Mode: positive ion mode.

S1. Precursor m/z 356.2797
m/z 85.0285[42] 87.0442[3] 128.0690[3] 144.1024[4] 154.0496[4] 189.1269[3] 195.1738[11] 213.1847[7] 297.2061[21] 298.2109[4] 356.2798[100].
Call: CAR 13:1, C20H37NO4, [M+H]+; acylcarnitine by its class-specific fragments. Double-bond position and branching are not determined. It comes off at 8.5 min.
Peak assignments: 85.0285 C4H5O2+; 87.0442 C4H7O2+; 144.1024 C7H14NO2+; 154.0496 C7H8NO3+; 189.1269 C13H17O+; 195.1738 C13H23O+; 213.1847 C13H25O2+; 297.2061 C17H29O4+ (loss of C3H9N); 356.2798 C20H38NO4+ (precursor)

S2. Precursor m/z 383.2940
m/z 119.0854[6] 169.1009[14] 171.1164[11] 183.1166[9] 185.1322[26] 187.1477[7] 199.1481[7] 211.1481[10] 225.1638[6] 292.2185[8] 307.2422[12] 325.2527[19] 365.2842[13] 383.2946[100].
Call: The ion is C26H39O2+. Confidence 1.00. It comes off at 8.6 min.
Peak assignments: 119.0854 C9H11+; 169.1009 C13H13+; 171.1164 C13H15+; 183.1166 C14H15+; 185.1322 C14H17+; 187.1477 C14H19+; 199.1481 C15H19+; 211.1481 C16H19+; 225.1638 C17H21+; 292.2185 C22H28+•; 307.2422 C23H31+ (loss of C3H8O2); 325.2527 C23H33O+ (loss of C3H6O); 365.2842 C26H37O+ (loss of H2O); 383.2946 C26H39O2+ (precursor)

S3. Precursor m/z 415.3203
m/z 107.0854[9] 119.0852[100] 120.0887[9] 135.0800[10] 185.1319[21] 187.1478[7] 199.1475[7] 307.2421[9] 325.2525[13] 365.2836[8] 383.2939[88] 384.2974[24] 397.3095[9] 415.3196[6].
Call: The ion is C27H43O3+. Confidence 1.00. It comes off at 8.6 min.
Peak assignments: 107.0854 C8H11+; 119.0852 C9H11+; 135.0800 C9H11O+; 185.1319 C14H17+; 187.1478 C14H19+; 199.1475 C15H19+; 325.2525 C23H33O+ (loss of C4H10O2); 365.2836 C26H37O+ (loss of CH6O2); 383.2939 C26H39O2+ (loss of CH4O); 397.3095 C27H41O2+ (loss of H2O); 415.3196 C27H43O3+ (precursor)

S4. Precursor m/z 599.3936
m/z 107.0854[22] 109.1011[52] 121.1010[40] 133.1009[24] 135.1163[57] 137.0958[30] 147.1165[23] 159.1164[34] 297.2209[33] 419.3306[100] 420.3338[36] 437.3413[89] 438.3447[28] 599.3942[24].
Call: The ion is C36H55O7+. Confidence 0.98. It comes off at 8.6 min.
Peak assignments: 107.0854 C8H11+; 109.1011 C8H13+; 121.1010 C9H13+; 133.1009 C10H13+; 135.1163 C10H15+; 137.0958 C9H13O+; 147.1165 C11H15+; 159.1164 C12H15+; 297.2209 C21H29O+; 419.3306 C30H43O+; 437.3413 C30H45O2+; 599.3942 C36H55O7+ (precursor)

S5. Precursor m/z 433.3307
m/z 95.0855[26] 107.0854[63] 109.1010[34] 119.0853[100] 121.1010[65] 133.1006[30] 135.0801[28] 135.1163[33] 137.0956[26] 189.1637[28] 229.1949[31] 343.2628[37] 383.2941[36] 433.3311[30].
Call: The ion is C27H45O4+. Confidence 1.00. It comes off at 8.6 min.
Peak assignments: 95.0855 C7H11+; 107.0854 C8H11+; 109.1010 C8H13+; 119.0853 C9H11+; 121.1010 C9H13+; 133.1006 C10H13+; 135.0801 C9H11O+; 135.1163 C10H15+; 137.0956 C9H13O+; 189.1637 C14H21+; 229.1949 C17H25+; 343.2628 C23H35O2+ (loss of C4H10O2); 383.2941 C26H39O2+ (loss of CH6O2); 433.3311 C27H45O4+ (precursor)

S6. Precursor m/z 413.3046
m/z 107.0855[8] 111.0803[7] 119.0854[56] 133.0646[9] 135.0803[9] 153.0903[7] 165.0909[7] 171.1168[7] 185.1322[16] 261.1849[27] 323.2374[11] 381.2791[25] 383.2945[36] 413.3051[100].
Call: The ion is C27H41O3+. Confidence 1.00. It comes off at 8.8 min.
Peak assignments: 107.0855 C8H11+; 111.0803 C7H11O+; 119.0854 C9H11+; 133.0646 C9H9O+; 135.0803 C9H11O+; 153.0903 C9H13O2+; 165.0909 C10H13O2+; 171.1168 C13H15+; 185.1322 C14H17+; 261.1849 C17H25O2+; 323.2374 C23H31O+ (loss of C4H10O2); 381.2791 C26H37O2+ (loss of CH4O); 383.2945 C26H39O2+ (loss of CH2O); 413.3051 C27H41O3+ (precursor)

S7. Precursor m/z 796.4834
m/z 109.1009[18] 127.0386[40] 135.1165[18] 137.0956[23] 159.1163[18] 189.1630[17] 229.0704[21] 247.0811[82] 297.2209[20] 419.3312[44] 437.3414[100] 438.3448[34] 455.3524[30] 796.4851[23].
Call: The ion is C42H70NO13+. Likely class: Prenol lipids. Confidence 0.98. It comes off at 8.9 min.
Peak assignments: 109.1009 C8H13+; 127.0386 C6H7O3+; 135.1165 C10H15+; 137.0956 C9H13O+; 159.1163 C12H15+; 189.1630 C14H21+; 229.0704 C10H13O6+; 247.0811 C10H15O7+; 297.2209 C21H29O+; 419.3312 C30H43O+; 437.3414 C30H45O2+; 455.3524 C30H47O3+; 796.4851 C42H70NO13+ (precursor)

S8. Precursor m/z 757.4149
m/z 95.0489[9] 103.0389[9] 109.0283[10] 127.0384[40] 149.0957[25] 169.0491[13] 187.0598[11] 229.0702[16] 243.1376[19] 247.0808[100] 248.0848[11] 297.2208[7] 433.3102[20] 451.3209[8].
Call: The ion is C42H61O12+. Confidence 0.93. It comes off at 8.9 min.
Peak assignments: 95.0489 C6H7O+; 103.0389 C4H7O3+; 109.0283 C6H5O2+; 127.0384 C6H7O3+; 149.0957 C10H13O+; 169.0491 C8H9O4+; 187.0598 C8H11O5+; 229.0702 C10H13O6+; 243.1376 C16H19O2+; 247.0808 C10H15O7+; 297.2208 C21H29O+; 433.3102 C30H41O2+; 451.3209 C30H43O3+

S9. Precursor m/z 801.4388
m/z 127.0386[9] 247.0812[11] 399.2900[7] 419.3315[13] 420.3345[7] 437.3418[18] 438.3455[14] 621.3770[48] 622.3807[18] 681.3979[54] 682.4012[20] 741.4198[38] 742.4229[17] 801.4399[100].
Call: Ion C42H66NaO13+, likely [M+Na]+ of C42H66O13; structure open. Confidence 0.95. It comes off at 8.9 min.
Peak assignments: 127.0386 C6H7O3+; 247.0812 C10H15O7+; 399.2900 C26H39O3+; 419.3315 C30H43O+; 420.3345 C28H45NaO+•; 437.3418 C30H45O2+; 438.3455 C28H47NaO2+•; 621.3770 C36H54NaO7+; 801.4399 C42H66NaO13+ (precursor)

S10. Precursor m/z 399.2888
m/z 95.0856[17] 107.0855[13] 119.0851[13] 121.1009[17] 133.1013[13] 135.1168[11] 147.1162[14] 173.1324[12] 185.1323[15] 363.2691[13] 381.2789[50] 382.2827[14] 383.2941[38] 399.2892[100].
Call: The ion is C26H39O3+. Confidence 1.00. It comes off at 9.0 min.
Peak assignments: 95.0856 C7H11+; 107.0855 C8H11+; 119.0851 C9H11+; 121.1009 C9H13+; 133.1013 C10H13+; 135.1168 C10H15+; 147.1162 C11H15+; 173.1324 C13H17+; 185.1323 C14H17+; 363.2691 C26H35O+ (loss of 2 H2O); 381.2789 C26H37O2+ (loss of H2O); 399.2892 C26H39O3+ (precursor)

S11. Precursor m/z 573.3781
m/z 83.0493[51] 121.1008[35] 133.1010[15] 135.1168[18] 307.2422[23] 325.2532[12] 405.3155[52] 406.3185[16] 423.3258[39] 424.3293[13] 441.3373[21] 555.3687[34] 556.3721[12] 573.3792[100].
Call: Ion C34H53O7+, likely [M+H]+ of C34H52O7; structure open. Confidence 0.95. It comes off at 9.0 min.
Peak assignments: 83.0493 C5H7O+; 121.1008 C9H13+; 133.1010 C10H13+; 135.1168 C10H15+; 307.2422 C23H31+; 325.2532 C23H33O+; 405.3155 C29H41O+; 423.3258 C29H43O2+; 441.3373 C29H45O3+; 555.3687 C34H51O6+ (loss of H2O); 573.3792 C34H53O7+ (precursor)

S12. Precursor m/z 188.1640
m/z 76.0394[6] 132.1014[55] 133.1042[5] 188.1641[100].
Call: Ion C10H22NO2+, likely [M+H]+ of C10H21NO2; structure open. Confidence 0.95. It comes off at 9.1 min.
Peak assignments: 76.0394 C2H6NO2+; 132.1014 C6H14NO2+ (loss of C4H8); 188.1641 C10H22NO2+ (precursor)

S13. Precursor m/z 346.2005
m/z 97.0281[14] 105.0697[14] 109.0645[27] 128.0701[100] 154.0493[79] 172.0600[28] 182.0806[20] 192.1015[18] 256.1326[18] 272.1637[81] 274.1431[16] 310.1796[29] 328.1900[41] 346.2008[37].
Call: The ion is C20H28NO4+. Confidence 1.00. It comes off at 9.2 min.
Peak assignments: 97.0281 C5H5O2+; 105.0697 C8H9+; 109.0645 C7H9O+; 128.0701 C6H10NO2+; 154.0493 C7H8NO3+; 172.0600 C7H10NO4+; 182.0806 C9H12NO3+; 192.1015 C11H14NO2+; 256.1326 C16H18NO2+ (loss of C4H10O2); 272.1637 C17H22NO2+ (loss of C3H6O2); 274.1431 C16H20NO3+ (loss of C4H8O); 310.1796 C20H24NO2+ (loss of 2 H2O); 328.1900 C20H26NO3+ (loss of H2O); 346.2008 C20H28NO4+ (precursor)

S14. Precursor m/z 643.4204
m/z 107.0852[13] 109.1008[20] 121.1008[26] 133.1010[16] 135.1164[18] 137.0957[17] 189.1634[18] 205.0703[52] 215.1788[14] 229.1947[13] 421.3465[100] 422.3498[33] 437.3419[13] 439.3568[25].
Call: The ion is C38H59O8+. Confidence 0.99. It comes off at 9.3 min.
Peak assignments: 107.0852 C8H11+; 109.1008 C8H13+; 121.1008 C9H13+; 133.1010 C10H13+; 135.1164 C10H15+; 137.0957 C9H13O+; 189.1634 C14H21+; 205.0703 C8H13O6+; 215.1788 C16H23+; 229.1947 C17H25+; 421.3465 C30H45O+; 437.3419 C30H45O2+; 439.3568 C30H47O2+

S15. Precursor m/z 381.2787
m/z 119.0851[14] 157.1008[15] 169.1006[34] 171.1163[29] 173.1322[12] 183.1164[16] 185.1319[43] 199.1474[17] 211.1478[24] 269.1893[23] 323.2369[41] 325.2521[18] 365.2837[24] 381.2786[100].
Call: Tentative composition C26H37O2+. Confidence 0.79. It comes off at 9.3 min.
Peak assignments: 119.0851 C9H11+; 157.1008 C12H13+; 169.1006 C13H13+; 171.1163 C13H15+; 173.1322 C13H17+; 183.1164 C14H15+; 185.1319 C14H17+; 199.1474 C15H19+; 211.1478 C16H19+; 269.1893 C19H25O+; 323.2369 C23H31O+ (loss of C3H6O); 325.2521 C23H33O+ (loss of C3H4O); 381.2786 C26H37O2+ (precursor)

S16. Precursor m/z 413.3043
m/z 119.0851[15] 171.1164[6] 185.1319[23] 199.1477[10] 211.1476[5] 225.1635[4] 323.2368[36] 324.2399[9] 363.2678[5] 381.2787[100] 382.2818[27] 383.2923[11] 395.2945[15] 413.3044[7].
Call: The ion is C27H41O3+. Confidence 1.00. It comes off at 9.4 min.
Peak assignments: 119.0851 C9H11+; 171.1164 C13H15+; 185.1319 C14H17+; 199.1477 C15H19+; 211.1476 C16H19+; 225.1635 C17H21+; 323.2368 C23H31O+ (loss of C4H10O2); 363.2678 C26H35O+ (loss of CH6O2); 381.2787 C26H37O2+ (loss of CH4O); 383.2923 C26H39O2+ (loss of CH2O); 395.2945 C27H39O2+ (loss of H2O); 413.3044 C27H41O3+ (precursor)

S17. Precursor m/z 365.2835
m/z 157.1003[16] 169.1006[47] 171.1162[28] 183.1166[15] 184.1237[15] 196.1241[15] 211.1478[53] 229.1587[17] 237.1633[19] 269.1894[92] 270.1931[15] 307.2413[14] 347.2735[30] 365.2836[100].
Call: Tentative composition C26H37O+. Confidence 0.84. Co-elutes with S15, which gives this ion as a fragment: possibly formed in the source. It comes off at 9.4 min.
Peak assignments: 157.1003 C12H13+; 169.1006 C13H13+; 171.1162 C13H15+; 183.1166 C14H15+; 184.1237 C14H16+•; 196.1241 C15H16+•; 211.1478 C16H19+; 229.1587 C16H21O+; 237.1633 C18H21+; 269.1894 C19H25O+ (loss of C7H12); 307.2413 C23H31+ (loss of C3H6O); 347.2735 C26H35+ (loss of H2O); 365.2836 C26H37O+ (precursor)

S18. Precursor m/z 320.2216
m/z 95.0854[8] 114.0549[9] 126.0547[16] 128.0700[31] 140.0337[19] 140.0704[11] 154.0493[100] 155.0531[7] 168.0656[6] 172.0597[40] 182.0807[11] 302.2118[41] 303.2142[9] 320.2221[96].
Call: Ion C19H30NO3+, likely [M+H]+ of C19H29NO3; structure open. Confidence 0.96. It comes off at 9.4 min.
Peak assignments: 95.0854 C7H11+; 114.0549 C5H8NO2+; 126.0547 C6H8NO2+; 128.0700 C6H10NO2+; 140.0337 C6H6NO3+; 140.0704 C7H10NO2+; 154.0493 C7H8NO3+; 168.0656 C8H10NO3+; 182.0807 C9H12NO3+; 302.2118 C19H28NO2+ (loss of H2O); 320.2221 C19H30NO3+ (precursor)

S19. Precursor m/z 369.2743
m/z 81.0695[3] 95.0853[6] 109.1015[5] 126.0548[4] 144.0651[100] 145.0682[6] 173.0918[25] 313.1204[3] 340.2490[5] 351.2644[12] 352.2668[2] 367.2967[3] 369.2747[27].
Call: Tentative composition C20H37N2O4+. Confidence 0.81. It comes off at 9.4 min.
Peak assignments: 95.0853 C7H11+; 109.1015 C8H13+; 126.0548 C6H8NO2+; 144.0651 C6H10NO3+; 173.0918 C7H13N2O3+; 340.2490 C19H34NO4+ (loss of CH3N); 351.2644 C20H35N2O3+ (loss of H2O); 369.2747 C20H37N2O4+ (precursor)

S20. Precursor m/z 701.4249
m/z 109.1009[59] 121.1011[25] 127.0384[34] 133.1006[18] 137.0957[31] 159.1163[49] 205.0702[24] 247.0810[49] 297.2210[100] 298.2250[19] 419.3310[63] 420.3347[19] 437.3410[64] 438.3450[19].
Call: The ion is C40H61O10+. Confidence 1.00. It comes off at 9.5 min.
Peak assignments: 109.1009 C8H13+; 121.1011 C9H13+; 127.0384 C6H7O3+; 133.1006 C10H13+; 137.0957 C9H13O+; 159.1163 C12H15+; 205.0702 C8H13O6+; 247.0810 C10H15O7+; 297.2210 C21H29O+; 419.3310 C30H43O+; 437.3410 C30H45O2+

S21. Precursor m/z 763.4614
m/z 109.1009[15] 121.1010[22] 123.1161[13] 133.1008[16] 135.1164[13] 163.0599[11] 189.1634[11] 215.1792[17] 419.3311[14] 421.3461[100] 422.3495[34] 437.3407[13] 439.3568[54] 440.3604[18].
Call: The ion is C42H67O12+. Confidence 0.99. It comes off at 9.6 min.
Peak assignments: 109.1009 C8H13+; 121.1010 C9H13+; 123.1161 C9H15+; 133.1008 C10H13+; 135.1164 C10H15+; 163.0599 C6H11O5+; 189.1634 C14H21+; 215.1792 C16H23+; 419.3311 C30H43O+; 421.3461 C30H45O+; 437.3407 C30H45O2+; 439.3568 C30H47O2+

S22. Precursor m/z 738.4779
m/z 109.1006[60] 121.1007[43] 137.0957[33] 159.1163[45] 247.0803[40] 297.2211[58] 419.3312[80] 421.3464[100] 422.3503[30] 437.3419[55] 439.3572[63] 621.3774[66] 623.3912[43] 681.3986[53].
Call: Ion C40H68NO11+, likely [M+NH4]+ of C40H64O11; structure open. Confidence 0.98. It comes off at 9.7 min.
Peak assignments: 109.1006 C8H13+; 121.1007 C9H13+; 137.0957 C9H13O+; 159.1163 C12H15+; 247.0803 C10H15O7+; 297.2211 C21H29O+; 421.3464 C30H45O+; 437.3419 C30H45O2+; 439.3572 C30H47O2+; 621.3774 C38H53O7+; 623.3912 C38H55O7+

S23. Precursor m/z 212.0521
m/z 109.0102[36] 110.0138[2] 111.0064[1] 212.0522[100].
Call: The ion is C13H10NS+. Likely class: Benzothiazoles. Confidence 1.00. It comes off at 9.7 min.
Peak assignments: 109.0102 C6H5S+; 212.0522 C13H10NS+ (precursor)

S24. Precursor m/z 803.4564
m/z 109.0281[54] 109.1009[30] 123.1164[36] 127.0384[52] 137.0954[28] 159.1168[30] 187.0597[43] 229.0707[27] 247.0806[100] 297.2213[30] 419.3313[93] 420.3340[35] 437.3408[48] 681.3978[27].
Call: The ion is C44H67O13+. Confidence 0.95. It comes off at 9.7 min.
Peak assignments: 109.0281 C6H5O2+; 109.1009 C8H13+; 123.1164 C9H15+; 127.0384 C6H7O3+; 137.0954 C9H13O+; 159.1168 C12H15+; 187.0597 C8H11O5+; 229.0707 C10H13O6+; 247.0806 C10H15O7+; 297.2213 C21H29O+; 419.3313 C30H43O+; 437.3408 C30H45O2+; 681.3978 C40H57O9+

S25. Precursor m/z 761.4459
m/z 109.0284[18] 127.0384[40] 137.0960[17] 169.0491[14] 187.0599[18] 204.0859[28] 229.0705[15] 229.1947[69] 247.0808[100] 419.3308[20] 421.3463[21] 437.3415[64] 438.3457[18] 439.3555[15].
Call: Ion C42H65O12+, likely [M+H]+ of C42H64O12; structure open. Confidence 0.92. It comes off at 9.7 min.
Peak assignments: 109.0284 C6H5O2+; 127.0384 C6H7O3+; 137.0960 C9H13O+; 169.0491 C8H9O4+; 187.0599 C8H11O5+; 229.0705 C10H13O6+; 229.1947 C17H25+; 247.0808 C10H15O7+; 419.3308 C30H43O+; 421.3463 C30H45O+; 437.3415 C30H45O2+; 439.3555 C30H47O2+

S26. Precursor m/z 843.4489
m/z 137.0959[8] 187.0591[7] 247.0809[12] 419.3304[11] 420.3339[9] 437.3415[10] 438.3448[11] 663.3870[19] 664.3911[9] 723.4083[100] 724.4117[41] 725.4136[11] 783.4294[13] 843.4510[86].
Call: Ion C44H68NaO14+, likely [M+Na]+ of C44H68O14; structure open. Likely class: Prenol lipids. Confidence 0.97. It comes off at 9.7 min.
Possible structures for C44H68O14 [M+Na]+ (probability): 0.13 pouoside D, CC(=O)OC(C=C(C)C(CC1C(C)=CCC(=O)C1(C)C)OC(C)=O)CC=C(C)CCC1C(C)(OC(C)=O)CCC(OC2OC(CO)C(O)C(O)C2OC(C)=O)C1(C)C; 0.87 none of these
Peak assignments: 137.0959 C9H13O+; 187.0591 C8H11O5+; 247.0809 C10H15O7+; 437.3415 C30H45O2+; 438.3448 C28H47NaO2+•; 663.3870 C38H56NaO8+; 783.4294 C42H64NaO12+ (loss of C2H4O2); 843.4510 C44H68NaO14+ (precursor)

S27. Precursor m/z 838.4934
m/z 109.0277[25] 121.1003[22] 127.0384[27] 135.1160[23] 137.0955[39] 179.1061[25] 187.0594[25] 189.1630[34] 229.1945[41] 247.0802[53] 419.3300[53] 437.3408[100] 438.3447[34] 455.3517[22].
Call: The ion is C44H72NO14+. Likely class: Prenol lipids. Confidence 0.99. It comes off at 9.7 min.
Peak assignments: 109.0277 C6H5O2+; 121.1003 C9H13+; 127.0384 C6H7O3+; 135.1160 C10H15+; 137.0955 C9H13O+; 179.1061 C11H15O2+; 187.0594 C8H11O5+; 189.1630 C14H21+; 229.1945 C17H25+; 247.0802 C10H15O7+; 419.3300 C30H43O+; 437.3408 C30H45O2+; 455.3517 C30H47O3+

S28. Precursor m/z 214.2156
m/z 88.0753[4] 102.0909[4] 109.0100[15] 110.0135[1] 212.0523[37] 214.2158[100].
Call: Unknown. It comes off at 9.8 min.

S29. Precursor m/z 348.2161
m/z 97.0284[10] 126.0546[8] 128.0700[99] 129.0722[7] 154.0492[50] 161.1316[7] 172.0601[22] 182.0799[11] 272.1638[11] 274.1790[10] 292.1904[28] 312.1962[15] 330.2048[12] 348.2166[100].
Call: Ion C20H30NO4+, likely [M+H]+ of C20H29NO4; structure open. Confidence 0.86. It comes off at 9.8 min.
Peak assignments: 97.0284 C5H5O2+; 126.0546 C6H8NO2+; 128.0700 C6H10NO2+; 154.0492 C7H8NO3+; 161.1316 C12H17+; 172.0601 C7H10NO4+; 272.1638 C17H22NO2+ (loss of C3H8O2); 274.1790 C17H24NO2+ (loss of C3H6O2); 292.1904 C17H26NO3+ (loss of C3H4O); 312.1962 C20H26NO2+ (loss of 2 H2O); 330.2048 C20H28NO3+ (loss of H2O); 348.2166 C20H30NO4+ (precursor)

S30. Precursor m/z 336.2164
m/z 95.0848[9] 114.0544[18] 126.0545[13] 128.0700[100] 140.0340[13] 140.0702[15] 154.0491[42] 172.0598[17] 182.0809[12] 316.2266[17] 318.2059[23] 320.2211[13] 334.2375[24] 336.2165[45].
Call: Ion C19H30NO4+, likely [M+H]+ of C19H29NO4; structure open. Confidence 0.88. It comes off at 9.8 min.
Peak assignments: 95.0848 C7H11+; 114.0544 C5H8NO2+; 126.0545 C6H8NO2+; 128.0700 C6H10NO2+; 140.0340 C6H6NO3+; 140.0702 C7H10NO2+; 154.0491 C7H8NO3+; 172.0598 C7H10NO4+; 182.0809 C9H12NO3+; 318.2059 C19H28NO3+ (loss of H2O); 336.2165 C19H30NO4+ (precursor)

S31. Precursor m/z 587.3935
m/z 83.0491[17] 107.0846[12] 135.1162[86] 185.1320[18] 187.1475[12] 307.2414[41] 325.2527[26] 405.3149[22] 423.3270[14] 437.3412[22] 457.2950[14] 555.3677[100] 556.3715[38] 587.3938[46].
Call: Tentative composition C35H55O7+. Confidence 0.82. It comes off at 10.0 min.
Peak assignments: 83.0491 C5H7O+; 107.0846 C8H11+; 135.1162 C10H15+; 185.1320 C14H17+; 187.1475 C14H19+; 307.2414 C23H31+; 325.2527 C23H33O+; 405.3149 C29H41O+; 423.3270 C29H43O2+; 437.3412 C30H45O2+; 457.2950 C28H41O5+; 555.3677 C34H51O6+ (loss of CH4O); 587.3938 C35H55O7+ (precursor)

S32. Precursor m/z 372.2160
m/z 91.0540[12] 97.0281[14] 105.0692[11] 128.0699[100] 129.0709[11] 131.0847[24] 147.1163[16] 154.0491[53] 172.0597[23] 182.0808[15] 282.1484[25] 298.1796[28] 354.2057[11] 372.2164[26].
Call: The ion is C22H30NO4+. Confidence 0.98. It comes off at 10.0 min.
Peak assignments: 91.0540 C7H7+; 97.0281 C5H5O2+; 105.0692 C8H9+; 128.0699 C6H10NO2+; 131.0847 C10H11+; 147.1163 C11H15+; 154.0491 C7H8NO3+; 172.0597 C7H10NO4+; 182.0808 C9H12NO3+; 282.1484 C18H20NO2+ (loss of C4H10O2); 298.1796 C19H24NO2+ (loss of C3H6O2); 354.2057 C22H28NO3+ (loss of H2O); 372.2164 C22H30NO4+ (precursor)

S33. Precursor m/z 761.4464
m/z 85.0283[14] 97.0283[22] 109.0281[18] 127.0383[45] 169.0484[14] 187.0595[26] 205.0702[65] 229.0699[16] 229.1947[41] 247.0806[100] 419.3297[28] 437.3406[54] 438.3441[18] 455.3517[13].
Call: Ion C42H65O12+, likely [M+H]+ of C42H64O12; structure open. Confidence 0.92. It comes off at 10.0 min.
Peak assignments: 85.0283 C4H5O2+; 97.0283 C5H5O2+; 109.0281 C6H5O2+; 127.0383 C6H7O3+; 187.0595 C8H11O5+; 205.0702 C8H13O6+; 229.0699 C10H13O6+; 229.1947 C17H25+; 247.0806 C10H15O7+; 419.3297 C30H43O+; 437.3406 C30H45O2+; 455.3517 C30H47O3+

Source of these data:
Species: Melophlus (sponge)
Study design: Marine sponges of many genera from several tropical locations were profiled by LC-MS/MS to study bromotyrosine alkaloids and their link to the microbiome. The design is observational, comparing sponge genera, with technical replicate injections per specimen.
Sample metadata: material: frozen sponge tissue; method: C18 reversed phase, positive ESI, Bruker ImpactII Qq-TOF; setting: Guam; extract: dichloromethane-methanol (1:1)
Data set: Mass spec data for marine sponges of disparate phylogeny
Keywords: Marine sponge, Natural products
MassIVE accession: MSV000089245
